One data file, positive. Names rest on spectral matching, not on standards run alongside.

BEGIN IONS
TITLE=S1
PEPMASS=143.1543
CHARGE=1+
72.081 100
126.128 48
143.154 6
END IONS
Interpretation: The ion is C8H19N2+. Estimated probability 1.00. Energy setting: 30.

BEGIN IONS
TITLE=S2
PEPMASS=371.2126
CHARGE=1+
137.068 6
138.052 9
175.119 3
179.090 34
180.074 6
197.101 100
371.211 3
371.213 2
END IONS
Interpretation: The ion is C12H28N8NaO4+. Likely class: Carboxylic acids and derivatives. Estimated probability 0.98. Energy setting: 30.

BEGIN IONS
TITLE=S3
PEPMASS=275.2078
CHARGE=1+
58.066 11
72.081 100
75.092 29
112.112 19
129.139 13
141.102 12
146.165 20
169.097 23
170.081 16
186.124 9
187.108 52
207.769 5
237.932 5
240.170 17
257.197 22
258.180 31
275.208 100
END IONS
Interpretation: C12H27N4O3+; most likely C12H26N4O3 as [M+H]+. No structure assigned. Likely class: Carboxylic acids and derivatives. Estimated probability 0.97. Energy setting: 30.
Chance of each structure for C12H26N4O3 [M+H]+: 0.16 NCCCCNCCCNC(=O)C(N)CCC(=O)O (in silico); 0.04 NCCCNCCCCNC(=O)CCC(N)C(=O)O; 0.80 other

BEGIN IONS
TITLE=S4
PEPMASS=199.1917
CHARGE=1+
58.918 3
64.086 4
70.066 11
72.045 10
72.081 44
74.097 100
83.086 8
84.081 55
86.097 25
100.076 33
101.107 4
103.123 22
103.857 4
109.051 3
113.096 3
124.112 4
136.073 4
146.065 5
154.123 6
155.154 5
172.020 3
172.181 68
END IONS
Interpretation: The ion is C10H23N4+. Likely class: Organonitrogen compounds. Estimated probability 0.99. Energy setting: 30.

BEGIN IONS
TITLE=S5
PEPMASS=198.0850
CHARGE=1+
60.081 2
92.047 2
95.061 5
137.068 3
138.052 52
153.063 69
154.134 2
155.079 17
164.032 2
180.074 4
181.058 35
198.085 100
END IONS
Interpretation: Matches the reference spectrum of Citrulline. Formula C6H13N3O3, ion [M+Na]+, structure NC(CCCNC(N)=O)C(=O)O. Compound class: Carboxylic acids and derivatives. Energy setting: 30.

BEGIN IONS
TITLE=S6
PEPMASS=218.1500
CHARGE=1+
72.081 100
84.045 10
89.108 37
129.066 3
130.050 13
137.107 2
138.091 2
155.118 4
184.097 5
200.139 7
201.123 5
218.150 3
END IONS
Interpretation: The ion is C9H20N3O3+. Likely class: Carboxylic acids and derivatives. Estimated probability 1.00. Energy setting: 30.

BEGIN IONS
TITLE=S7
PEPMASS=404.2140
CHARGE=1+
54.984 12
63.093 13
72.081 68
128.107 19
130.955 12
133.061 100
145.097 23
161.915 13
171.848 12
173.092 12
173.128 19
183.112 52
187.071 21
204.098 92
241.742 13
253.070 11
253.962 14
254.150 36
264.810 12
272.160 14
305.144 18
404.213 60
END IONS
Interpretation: C16H30N5O7+; most likely C16H29N5O7 as [M+H]+. No structure assigned. Likely class: Carboxylic acids and derivatives. Estimated probability 0.99. Energy setting: 30.
Chance of each structure for C16H29N5O7 [M+H]+: 0.15 CC(NC(=O)C(NC(=O)C(N)C(C)C)C(C)O)C(=O)NC(CC(N)=O)C(=O)O (in silico); 0.85 other

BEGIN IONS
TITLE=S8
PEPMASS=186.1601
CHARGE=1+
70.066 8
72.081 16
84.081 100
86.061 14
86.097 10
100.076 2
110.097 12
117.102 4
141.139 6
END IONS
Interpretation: The ion is C9H20N3O+. Likely class: Carboxylic acids and derivatives. Estimated probability 0.99. Energy setting: 30.

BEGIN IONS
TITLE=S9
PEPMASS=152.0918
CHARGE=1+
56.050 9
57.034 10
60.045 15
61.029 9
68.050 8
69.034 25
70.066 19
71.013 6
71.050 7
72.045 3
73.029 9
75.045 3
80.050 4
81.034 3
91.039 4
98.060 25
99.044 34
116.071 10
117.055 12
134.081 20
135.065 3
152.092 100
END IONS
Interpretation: C5H14NO4+; most likely C5H13NO4 as [M+H]+. No structure assigned. Likely class: Organooxygen compounds. Estimated probability 0.95. Energy setting: 30.
Chance of each structure for C5H13NO4 [M+H]+: 0.33 4-aminopentane-1,2,3,5-tetrol, NC(CO)C(O)C(O)CO; 0.23 1-amino-1-deoxy-d-arabinitol, NCC(O)C(O)C(O)CO; 0.44 other

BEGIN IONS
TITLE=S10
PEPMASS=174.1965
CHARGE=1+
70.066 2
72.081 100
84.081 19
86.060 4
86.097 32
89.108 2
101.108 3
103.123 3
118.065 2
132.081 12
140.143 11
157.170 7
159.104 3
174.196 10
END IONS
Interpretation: C9H24N3+; most likely C9H23N3 as [M+H]+. No structure assigned. Likely class: Organonitrogen compounds. Estimated probability 0.98. Energy setting: 30.
Chance of each structure for C9H23N3 [M+H]+: 0.15 1-N-(4-aminobutyl)pentane-1,4-diamine, CC(N)CCCNCCCCN; 0.15 N'-(4-aminobutyl)pentane-1,5-diamine, NCCCCCNCCCCN; 0.70 other

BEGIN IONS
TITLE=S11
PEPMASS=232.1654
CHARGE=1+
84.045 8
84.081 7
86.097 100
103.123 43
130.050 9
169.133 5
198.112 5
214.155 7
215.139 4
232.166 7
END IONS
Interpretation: The ion is C10H22N3O3+. Likely class: Carboxylic acids and derivatives. Estimated probability 1.00. Energy setting: 30.

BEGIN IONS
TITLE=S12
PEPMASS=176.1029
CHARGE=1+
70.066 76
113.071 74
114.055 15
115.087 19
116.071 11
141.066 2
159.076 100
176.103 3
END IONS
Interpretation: Level 2: Citrulline | C6H13N3O3 | [M+H]+ | OC(=O)C(N)CCCNC(N)=O. Class: Organic acids and derivatives > Carboxylic acids and derivatives. Energy setting: 30.
